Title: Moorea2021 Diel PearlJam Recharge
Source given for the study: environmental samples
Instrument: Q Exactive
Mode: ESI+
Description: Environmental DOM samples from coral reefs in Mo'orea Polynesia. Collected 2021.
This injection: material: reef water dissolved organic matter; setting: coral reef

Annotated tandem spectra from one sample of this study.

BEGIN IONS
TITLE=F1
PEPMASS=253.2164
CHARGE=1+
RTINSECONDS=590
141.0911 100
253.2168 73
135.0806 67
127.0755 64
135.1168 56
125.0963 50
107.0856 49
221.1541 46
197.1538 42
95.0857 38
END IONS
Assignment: Ion formula C16H29O2+; adduct and structure open.

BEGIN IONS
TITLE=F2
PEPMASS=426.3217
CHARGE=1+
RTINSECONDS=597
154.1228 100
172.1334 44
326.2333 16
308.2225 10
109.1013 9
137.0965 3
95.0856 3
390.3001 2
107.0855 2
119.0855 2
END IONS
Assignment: Assigned ions: 172.1334 C9H18NO2+, 154.1228 C9H16NO+. Ion formula C24H44NO5+; adduct and structure open.

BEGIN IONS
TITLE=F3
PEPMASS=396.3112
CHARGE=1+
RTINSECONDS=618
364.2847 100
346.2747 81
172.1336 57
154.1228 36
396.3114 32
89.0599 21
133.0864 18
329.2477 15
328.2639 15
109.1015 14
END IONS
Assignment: Ion formula C23H42NO4+; adduct and structure open.

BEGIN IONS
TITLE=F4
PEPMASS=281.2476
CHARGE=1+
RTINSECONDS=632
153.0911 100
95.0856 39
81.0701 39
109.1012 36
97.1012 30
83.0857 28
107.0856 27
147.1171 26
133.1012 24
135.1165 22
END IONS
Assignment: Ion formula C18H33O2+; adduct and structure open.

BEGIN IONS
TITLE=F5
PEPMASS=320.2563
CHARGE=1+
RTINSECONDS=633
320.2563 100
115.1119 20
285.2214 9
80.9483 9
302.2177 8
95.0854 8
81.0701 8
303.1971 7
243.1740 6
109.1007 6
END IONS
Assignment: Ion formula C18H35NNaO2+; adduct and structure open. Another ion of the same compound would help confirm this.

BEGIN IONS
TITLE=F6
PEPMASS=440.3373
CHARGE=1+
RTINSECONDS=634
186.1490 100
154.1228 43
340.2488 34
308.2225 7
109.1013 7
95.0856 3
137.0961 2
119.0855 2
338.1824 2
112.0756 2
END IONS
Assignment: Ion formula probably C25H46NO5+.

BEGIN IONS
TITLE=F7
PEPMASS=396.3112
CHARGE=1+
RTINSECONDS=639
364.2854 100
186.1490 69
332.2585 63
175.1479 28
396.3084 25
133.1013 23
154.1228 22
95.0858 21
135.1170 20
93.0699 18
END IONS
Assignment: Ion formula C23H42NO4+; adduct and structure open.

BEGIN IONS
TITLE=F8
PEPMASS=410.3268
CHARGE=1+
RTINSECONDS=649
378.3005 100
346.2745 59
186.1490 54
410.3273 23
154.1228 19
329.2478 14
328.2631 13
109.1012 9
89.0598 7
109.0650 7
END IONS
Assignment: Peaks explained: 378.3005 C23H40NO3+, 346.2745 C22H36NO2+. Ion formula C24H44NO4+; adduct and structure open.

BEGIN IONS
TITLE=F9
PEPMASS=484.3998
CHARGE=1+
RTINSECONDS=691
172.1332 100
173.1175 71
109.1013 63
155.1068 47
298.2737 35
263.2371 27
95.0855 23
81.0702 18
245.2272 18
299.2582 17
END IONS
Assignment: Fragment formulas: 173.1175 C9H17O3+, 172.1332 C9H18NO2+. Ion formula probably C28H54NO5+.

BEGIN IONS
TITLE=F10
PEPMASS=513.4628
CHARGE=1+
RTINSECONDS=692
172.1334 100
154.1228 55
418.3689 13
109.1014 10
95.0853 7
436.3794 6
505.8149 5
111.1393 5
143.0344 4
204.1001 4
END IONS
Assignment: Likely formula C30H57NO4 ([M+NH4]+, ion C30H61N2O4+).

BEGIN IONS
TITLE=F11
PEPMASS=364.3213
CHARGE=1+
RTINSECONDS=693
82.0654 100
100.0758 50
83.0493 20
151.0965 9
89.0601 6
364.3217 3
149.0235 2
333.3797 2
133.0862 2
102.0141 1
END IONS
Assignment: Ion formula C23H42NO2+; adduct and structure open.

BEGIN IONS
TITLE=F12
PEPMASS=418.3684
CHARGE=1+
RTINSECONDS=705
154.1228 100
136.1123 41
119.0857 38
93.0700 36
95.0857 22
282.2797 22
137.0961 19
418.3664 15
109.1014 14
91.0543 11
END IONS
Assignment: Fragment formulas: 154.1228 C9H16NO+, 136.1123 C9H14N+. Ion formula probably C27H48NO2+.

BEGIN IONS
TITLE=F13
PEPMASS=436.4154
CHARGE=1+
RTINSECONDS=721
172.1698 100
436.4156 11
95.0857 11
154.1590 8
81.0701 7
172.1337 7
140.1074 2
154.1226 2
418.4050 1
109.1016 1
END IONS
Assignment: Ion formula C28H54NO2+; adduct and structure open.

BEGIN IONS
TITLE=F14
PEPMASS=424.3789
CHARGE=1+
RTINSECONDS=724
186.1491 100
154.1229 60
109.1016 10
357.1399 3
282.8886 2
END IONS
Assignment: Main product ions: 186.1491 C10H20NO2+, 154.1229 C9H16NO+, 109.1016 C8H13+. Likely formula C26H49NO3 ([M+H]+, ion C26H50NO3+).
